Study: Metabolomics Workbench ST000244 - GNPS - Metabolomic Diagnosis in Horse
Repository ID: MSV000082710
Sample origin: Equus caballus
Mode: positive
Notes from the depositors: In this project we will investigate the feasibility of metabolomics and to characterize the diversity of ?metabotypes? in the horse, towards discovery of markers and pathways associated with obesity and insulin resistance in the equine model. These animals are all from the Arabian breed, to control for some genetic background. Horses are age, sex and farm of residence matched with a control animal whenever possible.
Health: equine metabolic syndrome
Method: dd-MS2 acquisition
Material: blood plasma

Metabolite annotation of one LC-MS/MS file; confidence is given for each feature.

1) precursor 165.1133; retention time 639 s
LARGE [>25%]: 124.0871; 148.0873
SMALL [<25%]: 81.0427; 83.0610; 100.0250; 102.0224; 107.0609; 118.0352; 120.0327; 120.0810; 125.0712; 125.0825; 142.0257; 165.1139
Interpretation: Composition C8H13N4+; not identified further.
Annotated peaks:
  m/z 83.0610 C4H7N2+ (loss of C4H6N2)
  m/z 107.0609 C6H7N2+ (loss of C2H6N2)
  m/z 124.0871 C6H10N3+ (loss of C2H3N)
  m/z 148.0873 C8H10N3+ (loss of NH3)
  m/z 165.1139 C8H13N4+ precursor

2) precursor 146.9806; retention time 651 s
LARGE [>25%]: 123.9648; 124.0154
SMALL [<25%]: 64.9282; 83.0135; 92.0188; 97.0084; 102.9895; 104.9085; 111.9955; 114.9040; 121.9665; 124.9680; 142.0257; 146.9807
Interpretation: Unassigned.

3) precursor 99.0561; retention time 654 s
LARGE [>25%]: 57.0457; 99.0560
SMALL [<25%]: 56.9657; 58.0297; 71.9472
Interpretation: Likely formula C4H6N2O ([M+H]+, ion C4H7N2O+).
Ranked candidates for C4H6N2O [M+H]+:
  3,5-dimethyl-1,2,4-oxadiazole, Cc1noc(C)n1: 12%
  not listed: 88%
Annotated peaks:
  m/z 57.0457 C2H5N2+ (loss of C2H2O)
  m/z 58.0297 C2H4NO+ (loss of C2H3N)
  m/z 99.0560 C4H7N2O+ precursor

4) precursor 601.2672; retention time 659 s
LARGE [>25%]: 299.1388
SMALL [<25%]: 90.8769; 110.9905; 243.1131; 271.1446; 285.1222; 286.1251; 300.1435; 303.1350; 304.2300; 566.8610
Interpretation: Composition C33H37N4O7+; not identified further. Class: Tetrapyrroles and derivatives.
Annotated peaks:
  m/z 271.1446 C16H19N2O2+
  m/z 299.1388 C17H19N2O3+

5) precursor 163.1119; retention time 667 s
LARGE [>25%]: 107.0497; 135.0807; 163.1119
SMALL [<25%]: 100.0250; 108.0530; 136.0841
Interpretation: Composition C11H15O+; not identified further.
Ranked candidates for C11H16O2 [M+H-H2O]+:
  1-(4-ethoxyphenyl)propan-1-ol, CCOc1ccc(C(O)CC)cc1: 18%
  not listed: 82%
Annotated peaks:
  m/z 107.0497 C7H7O+ (loss of C4H8)
  m/z 135.0807 C9H11O+ (loss of C2H4)
  m/z 163.1119 C11H15O+ precursor

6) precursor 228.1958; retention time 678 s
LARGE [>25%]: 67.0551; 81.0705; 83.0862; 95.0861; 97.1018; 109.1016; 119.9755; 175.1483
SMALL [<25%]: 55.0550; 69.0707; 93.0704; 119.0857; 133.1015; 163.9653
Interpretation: Composition C13H26NO2+; not identified further.
Annotated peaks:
  m/z 55.0550 C4H7+ (loss of C9H19NO2)
  m/z 67.0551 C5H7+ (loss of C8H19NO2)
  m/z 69.0707 C5H9+ (loss of C8H17NO2)
  m/z 81.0705 C6H9+ (loss of C7H17NO2)
  m/z 83.0862 C6H11+ (loss of C7H15NO2)
  m/z 93.0704 C7H9+ (loss of C6H17NO2)
  m/z 95.0861 C7H11+ (loss of C6H15NO2)
  m/z 97.1018 C7H13+ (loss of C6H13NO2)
  m/z 109.1016 C8H13+ (loss of C5H13NO2)
  m/z 119.0857 C9H11+ (loss of C4H15NO2)
  m/z 133.1015 C10H13+ (loss of C3H13NO2)
  m/z 175.1483 C13H19+ (loss of 2 H2O + NH3)

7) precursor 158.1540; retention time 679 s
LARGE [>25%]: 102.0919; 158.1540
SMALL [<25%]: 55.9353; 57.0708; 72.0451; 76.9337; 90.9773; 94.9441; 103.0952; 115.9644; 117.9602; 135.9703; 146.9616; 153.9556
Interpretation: Likely formula C9H19NO ([M+H]+, ion C9H20NO+).
Annotated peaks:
  m/z 57.0708 C4H9+ (loss of C5H11NO)
  m/z 72.0451 C3H6NO+ (loss of C6H14)
  m/z 102.0919 C5H12NO+ (loss of C4H8)
  m/z 158.1540 C9H20NO+ precursor

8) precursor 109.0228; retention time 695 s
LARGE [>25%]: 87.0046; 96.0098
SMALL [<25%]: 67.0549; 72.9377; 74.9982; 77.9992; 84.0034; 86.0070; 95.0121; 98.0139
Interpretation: No annotation.

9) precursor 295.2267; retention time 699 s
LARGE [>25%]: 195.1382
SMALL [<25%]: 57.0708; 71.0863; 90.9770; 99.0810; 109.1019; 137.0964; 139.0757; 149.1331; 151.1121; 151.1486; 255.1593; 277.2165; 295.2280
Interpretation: Composition C18H31O3+; not identified further.
Annotated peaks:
  m/z 99.0810 C6H11O+ (loss of C12H20O2)
  m/z 109.1019 C8H13+ (loss of C10H18O3)
  m/z 137.0964 C9H13O+ (loss of C9H18O2)
  m/z 139.0757 C8H11O2+ (loss of C10H20O)
  m/z 149.1331 C11H17+ (loss of C7H14O3)
  m/z 151.1121 C10H15O+ (loss of C8H16O2)
  m/z 151.1486 C11H19+ (loss of C7H12O3)
  m/z 195.1382 C12H19O2+ (loss of C6H12O)
  m/z 277.2165 C18H29O2+ (loss of H2O)
  m/z 295.2280 C18H31O3+ precursor

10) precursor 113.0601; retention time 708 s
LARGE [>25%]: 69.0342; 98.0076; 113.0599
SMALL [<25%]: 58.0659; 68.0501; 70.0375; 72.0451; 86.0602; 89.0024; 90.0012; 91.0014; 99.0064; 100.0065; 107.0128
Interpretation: Composition C6H9O2+; not identified further.
Ranked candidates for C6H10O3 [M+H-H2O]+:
  (Hydroxyethyl)methacrylate, C=C(C)C(=O)OCCO: 23%
  not listed: 77%
Annotated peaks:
  m/z 69.0342 C4H5O+ (loss of C2H4O)
  m/z 113.0599 C6H9O2+ precursor

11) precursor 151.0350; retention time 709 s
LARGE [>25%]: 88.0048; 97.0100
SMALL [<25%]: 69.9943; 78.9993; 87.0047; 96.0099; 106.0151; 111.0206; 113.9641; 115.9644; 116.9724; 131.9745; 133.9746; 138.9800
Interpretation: Not annotated.

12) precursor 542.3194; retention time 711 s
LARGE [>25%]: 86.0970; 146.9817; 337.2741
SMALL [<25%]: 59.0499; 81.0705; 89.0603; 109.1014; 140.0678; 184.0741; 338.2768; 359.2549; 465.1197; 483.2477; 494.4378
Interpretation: Likely formula C26H50NO7P ([M+Na]+, ion C26H50NNaO7P+). Class: Glycerophospholipids.
Annotated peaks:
  m/z 59.0499 C3H7O+
  m/z 81.0705 C6H9+
  m/z 86.0970 C5H12N+
  m/z 140.0678 C5H11NNaO2+
  m/z 146.9817 C2H5NaO4P+
  m/z 483.2477 C23H41NaO7P+ (loss of C3H9N)

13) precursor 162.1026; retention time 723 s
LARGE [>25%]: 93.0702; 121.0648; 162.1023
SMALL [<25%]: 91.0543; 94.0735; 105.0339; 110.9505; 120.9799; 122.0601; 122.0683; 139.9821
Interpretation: Likely formula C9H11N3 ([M+H]+, ion C9H12N3+).
Annotated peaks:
  m/z 91.0543 C7H7+ (loss of C2H5N3)
  m/z 93.0702 C7H9+ (loss of C2H3N3)
  m/z 121.0648 C6H7N3+•
  m/z 162.1023 C9H12N3+ precursor

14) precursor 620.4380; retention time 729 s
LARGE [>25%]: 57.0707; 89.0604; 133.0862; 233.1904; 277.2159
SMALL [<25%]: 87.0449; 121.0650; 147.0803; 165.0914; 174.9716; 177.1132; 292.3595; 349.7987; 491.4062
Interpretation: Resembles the [M+NH4]+ spectrum of Nonoxynol-9 (CCCCCCCCCc1ccc(OCCOCCOCCOCCOCCOCCOCCOCCOCCO)cc1, m/z 634.4525); the precursor differs by -CH2. That gives C32H58O10 ([M+NH4]+). Treat the relationship as a lead only.
Annotated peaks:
  m/z 57.0707 C4H9+
  m/z 87.0449 C4H7O2+
  m/z 89.0604 C4H9O2+
  m/z 121.0650 C8H9O+
  m/z 133.0862 C6H13O3+
  m/z 147.0803 C10H11O+
  m/z 165.0914 C10H13O2+
  m/z 177.1132 C8H17O4+
  m/z 233.1904 C16H25O+
  m/z 277.2159 C18H29O2+

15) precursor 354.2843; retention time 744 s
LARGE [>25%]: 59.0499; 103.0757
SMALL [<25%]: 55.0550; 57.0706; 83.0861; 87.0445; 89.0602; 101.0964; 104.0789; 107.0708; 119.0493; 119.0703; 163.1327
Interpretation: Likely formula C17H36O6 ([M+NH4]+, ion C17H40NO6+). Class: Organooxygen compounds.
Ranked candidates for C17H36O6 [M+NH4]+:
  CCCCOCCOCCOCOCCOCCOCCCC: 42%
  not listed: 58%
Annotated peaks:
  m/z 59.0499 C3H7O+
  m/z 87.0445 C4H7O2+
  m/z 101.0964 C6H13O+
  m/z 103.0757 C5H11O2+
  m/z 119.0703 C5H11O3+

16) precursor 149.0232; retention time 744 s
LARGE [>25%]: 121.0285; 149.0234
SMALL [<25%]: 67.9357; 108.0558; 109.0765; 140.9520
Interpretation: Composition C8H5O3+; not identified further.
Annotated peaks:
  m/z 121.0285 C7H5O2+ (loss of CO)
  m/z 149.0234 C8H5O3+ precursor

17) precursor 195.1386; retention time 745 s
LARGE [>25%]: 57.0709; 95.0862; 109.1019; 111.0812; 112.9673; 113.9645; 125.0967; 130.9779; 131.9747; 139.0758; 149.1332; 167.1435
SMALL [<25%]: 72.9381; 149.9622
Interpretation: Composition C12H19O2+; not identified further.
Annotated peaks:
  m/z 57.0709 C4H9+ (loss of C8H10O2)
  m/z 95.0862 C7H11+ (loss of C5H8O2)
  m/z 109.1019 C8H13+ (loss of C4H6O2)
  m/z 111.0812 C7H11O+ (loss of C5H8O)
  m/z 125.0967 C8H13O+ (loss of C4H6O)
  m/z 139.0758 C8H11O2+ (loss of C4H8)
  m/z 149.1332 C11H17+ (loss of CH2O2)
  m/z 167.1435 C11H19O+ (loss of CO)

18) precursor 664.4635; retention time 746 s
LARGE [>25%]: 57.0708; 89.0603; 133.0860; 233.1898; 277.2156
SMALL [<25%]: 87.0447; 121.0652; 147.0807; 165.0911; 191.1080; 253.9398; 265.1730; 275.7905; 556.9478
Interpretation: Likely formula C34H62O11 ([M+NH4]+, ion C34H66NO11+).
Ranked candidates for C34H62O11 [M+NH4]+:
  Oxtoxynol-10, CC(C)(C)CC(C)(C)c1ccc(OCCOCCOCCOCCOCCOCCOCCOCCOCCOCCO)cc1: 48%
  CCCCCCCCc1ccc(OCCOCCOCCOCCOCCOCCOCCOCCOCCOCCO)cc1: 10%
  not listed: 42%
Annotated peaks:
  m/z 57.0708 C4H9+
  m/z 87.0447 C4H7O2+
  m/z 89.0603 C4H9O2+
  m/z 121.0652 C8H9O+
  m/z 133.0860 C6H13O3+
  m/z 147.0807 C10H11O+
  m/z 165.0911 C10H13O2+
  m/z 191.1080 C12H15O2+
  m/z 233.1898 C16H25O+

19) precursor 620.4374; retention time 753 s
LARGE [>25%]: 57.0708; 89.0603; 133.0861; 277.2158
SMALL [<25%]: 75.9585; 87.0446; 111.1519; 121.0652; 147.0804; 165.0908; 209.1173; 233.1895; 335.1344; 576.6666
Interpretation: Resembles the [M+NH4]+ spectrum of Nonoxynol-9 (CCCCCCCCCc1ccc(OCCOCCOCCOCCOCCOCCOCCOCCOCCO)cc1, m/z 634.4525); the precursor differs by -CH2. That gives C32H58O10 ([M+NH4]+). The scaffold is a hypothesis.
Annotated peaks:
  m/z 57.0708 C4H9+
  m/z 87.0446 C4H7O2+
  m/z 89.0603 C4H9O2+
  m/z 121.0652 C8H9O+
  m/z 133.0861 C6H13O3+
  m/z 147.0804 C10H11O+
  m/z 165.0908 C10H13O2+
  m/z 209.1173 C12H17O3+
  m/z 277.2158 C18H29O2+

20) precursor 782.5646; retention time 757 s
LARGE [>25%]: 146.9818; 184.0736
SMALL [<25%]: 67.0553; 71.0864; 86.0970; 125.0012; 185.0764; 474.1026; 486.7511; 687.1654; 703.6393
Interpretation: Composition C42H82NNaO8P+; not identified further. Class: Glycerophospholipids.
Annotated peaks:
  m/z 86.0970 C5H12N+
  m/z 146.9818 C2H5NaO4P+

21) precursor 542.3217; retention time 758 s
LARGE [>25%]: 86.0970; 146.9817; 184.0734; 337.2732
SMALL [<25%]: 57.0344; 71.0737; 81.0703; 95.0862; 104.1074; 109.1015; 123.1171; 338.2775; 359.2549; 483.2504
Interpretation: Likely formula C26H50NO7P ([M+Na]+, ion C26H50NNaO7P+). Class: Glycerophospholipids.
Annotated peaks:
  m/z 81.0703 C6H9+
  m/z 86.0970 C5H12N+
  m/z 95.0862 C7H11+
  m/z 146.9817 C2H5NaO4P+
  m/z 483.2504 C23H41NaO7P+ (loss of C3H9N)

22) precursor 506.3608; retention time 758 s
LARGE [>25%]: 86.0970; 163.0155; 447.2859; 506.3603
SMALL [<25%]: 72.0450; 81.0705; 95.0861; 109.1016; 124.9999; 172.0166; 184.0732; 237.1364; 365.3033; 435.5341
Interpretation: Composition C26H53NO6P+; not identified further. Class: Glycerophospholipids.
Annotated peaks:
  m/z 72.0450 C3H6NO+
  m/z 81.0705 C6H9+
  m/z 86.0970 C5H12N+
  m/z 95.0861 C7H11+
  m/z 109.1016 C8H13+
  m/z 124.9999 C2H6O4P+
  m/z 163.0155 C5H8O4P+
  m/z 172.0166 C6H7NO3P+
  m/z 184.0732 C5H15NO4P+
  m/z 506.3603 C26H53NO6P+ precursor

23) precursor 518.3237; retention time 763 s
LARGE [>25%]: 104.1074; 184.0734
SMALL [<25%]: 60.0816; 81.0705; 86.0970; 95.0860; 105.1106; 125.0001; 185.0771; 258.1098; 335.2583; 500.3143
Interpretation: LPC 18:3, C26H48NO7P, [M+H]+; lysophosphatidylcholine by its class-specific fragments.
Annotated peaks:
  m/z 60.0816 C3H10N+
  m/z 86.0970 C5H12N+
  m/z 104.1074 C5H14NO+
  m/z 125.0001 C2H6O4P+
  m/z 184.0734 C5H15NO4P+

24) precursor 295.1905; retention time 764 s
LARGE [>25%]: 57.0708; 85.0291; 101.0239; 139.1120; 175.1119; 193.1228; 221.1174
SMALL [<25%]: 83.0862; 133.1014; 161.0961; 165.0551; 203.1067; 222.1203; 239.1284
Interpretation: Likely formula C17H26O4 ([M+H]+, ion C17H27O4+).
Annotated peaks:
  m/z 57.0708 C4H9+
  m/z 83.0862 C6H11+
  m/z 85.0291 C4H5O2+
  m/z 101.0239 C4H5O3+ (loss of C13H22O)
  m/z 133.1014 C10H13+ (loss of C7H14O4)
  m/z 139.1120 C9H15O+ (loss of C8H12O3)
  m/z 161.0961 C11H13O+ (loss of C6H14O3)
  m/z 165.0551 C9H9O3+ (loss of C8H18O)
  m/z 175.1119 C12H15O+ (loss of C5H12O3)
  m/z 193.1228 C12H17O2+ (loss of C5H10O2)
  m/z 221.1174 C13H17O3+ (loss of C4H10O)
  m/z 239.1284 C13H19O4+ (loss of C4H8)

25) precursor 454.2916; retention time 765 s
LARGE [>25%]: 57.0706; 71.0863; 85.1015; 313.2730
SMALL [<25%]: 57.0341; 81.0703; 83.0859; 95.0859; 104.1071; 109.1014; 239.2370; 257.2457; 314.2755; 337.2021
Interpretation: Fragments are those of a lysophosphatidylethanolamine. Mass fits LPE 16:0, C21H44NO7P, as [M+H]+. The spectrum gives chain length, not branching or attachment site.
Annotated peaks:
  m/z 57.0341 C3H5O+
  m/z 57.0706 C4H9+
  m/z 71.0863 C5H11+
  m/z 81.0703 C6H9+
  m/z 83.0859 C6H11+
  m/z 85.1015 C6H13+
  m/z 95.0859 C7H11+
  m/z 109.1014 C8H13+
  m/z 239.2370 C16H31O+

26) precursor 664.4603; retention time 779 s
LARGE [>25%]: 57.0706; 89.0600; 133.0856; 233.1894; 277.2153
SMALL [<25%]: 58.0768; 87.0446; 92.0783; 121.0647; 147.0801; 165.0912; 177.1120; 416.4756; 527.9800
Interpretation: Likely formula C34H62O11 ([M+NH4]+, ion C34H66NO11+).
Ranked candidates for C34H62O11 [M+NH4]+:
  Oxtoxynol-10, CC(C)(C)CC(C)(C)c1ccc(OCCOCCOCCOCCOCCOCCOCCOCCOCCOCCO)cc1: 48%
  CCCCCCCCc1ccc(OCCOCCOCCOCCOCCOCCOCCOCCOCCOCCO)cc1: 10%
  not listed: 42%
Annotated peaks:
  m/z 57.0706 C4H9+
  m/z 87.0446 C4H7O2+
  m/z 89.0600 C4H9O2+
  m/z 121.0647 C8H9O+
  m/z 133.0856 C6H13O3+
  m/z 147.0801 C10H11O+
  m/z 165.0912 C10H13O2+
  m/z 177.1120 C8H17O4+

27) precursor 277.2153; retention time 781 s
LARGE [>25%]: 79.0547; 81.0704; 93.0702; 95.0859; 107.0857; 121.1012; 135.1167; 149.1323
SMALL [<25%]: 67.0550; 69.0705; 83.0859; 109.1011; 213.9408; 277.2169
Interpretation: Composition C18H29O2+; not identified further. Class: Fatty Acyls. Possibly an in-source product of 26.
Annotated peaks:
  m/z 67.0550 C5H7+
  m/z 69.0705 C5H9+
  m/z 79.0547 C6H7+ (loss of C12H22O2)
  m/z 81.0704 C6H9+ (loss of C12H20O2)
  m/z 83.0859 C6H11+ (loss of C12H18O2)
  m/z 93.0702 C7H9+ (loss of C11H20O2)
  m/z 95.0859 C7H11+ (loss of C11H18O2)
  m/z 107.0857 C8H11+ (loss of C10H18O2)
  m/z 109.1011 C8H13+ (loss of C10H16O2)
  m/z 121.1012 C9H13+ (loss of C9H16O2)
  m/z 135.1167 C10H15+ (loss of C8H14O2)
  m/z 149.1323 C11H17+ (loss of C7H12O2)
  m/z 277.2169 C18H29O2+ precursor

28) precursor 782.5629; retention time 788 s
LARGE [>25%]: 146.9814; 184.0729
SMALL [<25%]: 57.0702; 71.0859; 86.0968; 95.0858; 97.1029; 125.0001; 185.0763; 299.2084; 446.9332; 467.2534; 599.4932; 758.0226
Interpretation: Composition C42H82NNaO8P+; not identified further. Class: Glycerophospholipids.
Annotated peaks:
  m/z 86.0968 C5H12N+
  m/z 146.9814 C2H5NaO4P+
  m/z 184.0729 C9H12O4+•

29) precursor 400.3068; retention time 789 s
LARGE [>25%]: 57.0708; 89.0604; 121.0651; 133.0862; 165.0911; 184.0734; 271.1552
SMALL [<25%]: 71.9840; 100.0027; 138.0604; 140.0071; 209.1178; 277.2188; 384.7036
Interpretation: misoprostol, C22H38O5, [M+NH4]+, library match (level 2). SMILES CCCCC(C)(O)CC=CC1C(O)CC(=O)C1CCCCCCC(=O)OC Alternative with the same formula: Unoprostone (CCCCCCCC(=O)CCC1C(O)CC(O)C1CC=CCCCC(=O)O). (Lipids and lipid-like molecules > Fatty Acyls).
Annotated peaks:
  m/z 57.0708 C4H9+
  m/z 121.0651 C8H9O+
  m/z 165.0911 C10H13O2+
  m/z 271.1552 C14H23O5+ (loss of C8H19N)

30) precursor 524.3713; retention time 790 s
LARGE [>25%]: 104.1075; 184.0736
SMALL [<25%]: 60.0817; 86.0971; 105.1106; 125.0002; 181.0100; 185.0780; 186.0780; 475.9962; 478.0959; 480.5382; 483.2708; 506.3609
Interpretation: [M+H]+ of LPC 18:0, C26H54NO7P (rule-based lipid annotation). The spectrum gives chain length, not branching or attachment site.
Annotated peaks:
  m/z 60.0817 C3H10N+
  m/z 86.0971 C5H12N+
  m/z 104.1075 C5H14NO+
  m/z 125.0002 C2H6O4P+
  m/z 184.0736 C5H15NO4P+

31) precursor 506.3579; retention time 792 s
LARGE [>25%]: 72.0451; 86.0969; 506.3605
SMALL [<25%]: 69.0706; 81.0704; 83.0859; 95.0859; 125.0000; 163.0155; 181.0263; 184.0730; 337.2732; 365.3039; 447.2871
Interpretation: Composition C26H53NO6P+; not identified further. Class: Glycerophospholipids.
Annotated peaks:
  m/z 69.0706 C5H9+
  m/z 72.0451 C3H6NO+
  m/z 81.0704 C6H9+
  m/z 83.0859 C6H11+
  m/z 86.0969 C5H12N+
  m/z 95.0859 C7H11+
  m/z 125.0000 C2H6O4P+
  m/z 163.0155 C5H8O4P+
  m/z 181.0263 C5H10O5P+
  m/z 184.0730 C5H15NO4P+
  m/z 337.2732 C21H37O3+ (loss of C5H16NO3P)
  m/z 447.2871 C23H44O6P+ (loss of C3H9N)
  m/z 506.3605 C26H53NO6P+ precursor

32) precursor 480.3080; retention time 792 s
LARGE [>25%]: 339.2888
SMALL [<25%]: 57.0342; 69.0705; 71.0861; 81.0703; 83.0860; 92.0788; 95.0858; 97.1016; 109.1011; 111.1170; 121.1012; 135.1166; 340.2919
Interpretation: LPE 18:1, C23H46NO7P, [M+H]+; lysophosphatidylethanolamine by its class-specific fragments.
Annotated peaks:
  m/z 57.0342 C3H5O+
  m/z 69.0705 C5H9+
  m/z 71.0861 C5H11+
  m/z 81.0703 C6H9+
  m/z 83.0860 C6H11+
  m/z 95.0858 C7H11+
  m/z 97.1016 C7H13+
  m/z 109.1011 C8H13+
  m/z 111.1170 C8H15+
  m/z 121.1012 C9H13+
  m/z 135.1166 C10H15+
  m/z 339.2888 C21H39O3+ (loss of C2H8NO4P)

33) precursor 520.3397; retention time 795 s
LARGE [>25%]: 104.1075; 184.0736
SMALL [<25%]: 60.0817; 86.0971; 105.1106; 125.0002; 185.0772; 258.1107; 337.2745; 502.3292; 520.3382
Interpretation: Fragments are those of a lysophosphatidylcholine. Mass fits LPC 18:2, C26H50NO7P, as [M+H]+. The chain is known only by its carbons and double bonds.
Annotated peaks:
  m/z 60.0817 C3H10N+
  m/z 86.0971 C5H12N+
  m/z 104.1075 C5H14NO+
  m/z 125.0002 C2H6O4P+
  m/z 184.0736 C5H15NO4P+
  m/z 520.3382 C26H51NO7P+ precursor
